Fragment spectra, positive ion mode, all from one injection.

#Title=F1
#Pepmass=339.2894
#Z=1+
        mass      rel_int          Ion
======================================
      55.055           21      C4H7+
      57.034            9     C3H5O+
      57.071           18      C4H9+
      67.055           27      C5H7+
      69.070           55      C5H9+
      71.086            8     C5H11+
      81.070           26      C6H9+
      83.086           35     C6H11+
      93.070            8      C7H9+
      95.086           40     C7H11+
      97.101           26     C7H13+
     107.085            5     C8H11+
     109.101           23     C8H13+
     117.911            4
     121.101           17     C9H13+
     135.117           10    C10H15+
     177.126            4
     268.014            5
     321.258           21
     339.294          100
Call: Lipid MG 18:1 (C21H40O4, [M+H-H2O]+), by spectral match. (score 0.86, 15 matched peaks). tR 6.6 min.

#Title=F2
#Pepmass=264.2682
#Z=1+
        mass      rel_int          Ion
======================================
      55.055           10      C4H7+
      57.070            3      C4H9+
      67.054            4      C5H7+
      69.070           19      C5H9+
      71.086            3     C5H11+
      79.054            4      C6H7+
      81.070           15      C6H9+
      82.065            9     C5H8N+
      83.085           19     C6H11+
      85.101            2     C6H13+
      93.070            3      C7H9+
      95.085           18     C7H11+
      96.081            2    C6H10N+
      97.101           11     C7H13+
      99.080            2
     107.085            7     C8H11+
     109.101           13     C8H13+
     111.117            4     C8H15+
     116.042            2
     121.101            8     C9H13+
     123.116            8     C9H15+
     135.117           11    C10H15+
     149.133           12    C11H17+
     163.148            3    C12H19+
     177.164            3 C13H21+ (loss of C5H13N)
     247.243            9 C18H31+ (loss of NH3)
     260.275            2
     264.268          100 C18H34N+ precursor
Call: Composition C18H34N+; not identified further. Confidence 1.00. tR 6.8 min.

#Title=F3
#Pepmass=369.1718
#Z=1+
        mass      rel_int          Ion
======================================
      54.995            5
     229.052           14 C11H6FN4O+
     231.068           31 C11H8FN4O+
     305.142           11 C15H18FN4O2+ (loss of C5H4)
     323.154            7
     351.163           28 C20H20FN4O+ (loss of H2O)
     369.172          100 C20H22FN4O2+ precursor
Call: C20H22FN4O2+ fits the precursor and fragments; [M+H]+ of C20H21FN4O2. Structure not assigned. tR 5.4 min.

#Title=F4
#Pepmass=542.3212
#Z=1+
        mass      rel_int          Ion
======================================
      68.959            2
      81.070            3
      82.977            2
      86.097           18    C5H12N+
     104.107          100   C5H14NO+
     146.982           13 C2H5NaO4P+
     337.272            2
     483.247           30 C23H41NaO7P+ (loss of C3H9N)
     519.532            2
     542.321            8 C26H50NNaO7P+ precursor
Call: Ion C26H50NNaO7P+, likely [M+Na]+ of C26H50NO7P; structure open. Confidence 0.99. tR 6.0 min.

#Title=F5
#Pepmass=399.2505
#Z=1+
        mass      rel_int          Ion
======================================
      55.055           44      C4H7+
      57.070           99      C4H9+
      59.050            9     C3H7O+
      83.086           39     C6H11+
      89.060            5    C4H9O2+
      98.984           33     H4O4P+
     101.096           50    C6H13O+
     143.010           22   C2H8O5P+
     199.073          100  C6H16O5P+
     299.162           22 C12H28O6P+
     350.154            6
Call: Composition C18H40O7P+; not identified further. Likely class: Organic phosphoric acids and derivatives. Confidence 1.00. tR 6.5 min.

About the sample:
Source: Rattus norvegicus
Acquired on: Q Exactive
Study design: Rat cecum samples from two sites (MI and NY) were profiled by untargeted metabolomics as part of a study mapping gene-microbiome interactions and their effect on the microbiome and metabolome. Samples are run in plates together with blanks, washes and standard mixes.
Preparation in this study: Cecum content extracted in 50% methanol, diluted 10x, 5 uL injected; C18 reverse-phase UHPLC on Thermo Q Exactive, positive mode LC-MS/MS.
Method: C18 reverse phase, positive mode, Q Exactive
Material: cecum
Extract: 50% MeOH
Setting: site NY
Data set: CMI - SEED - Cecum Metabolomics
MassIVE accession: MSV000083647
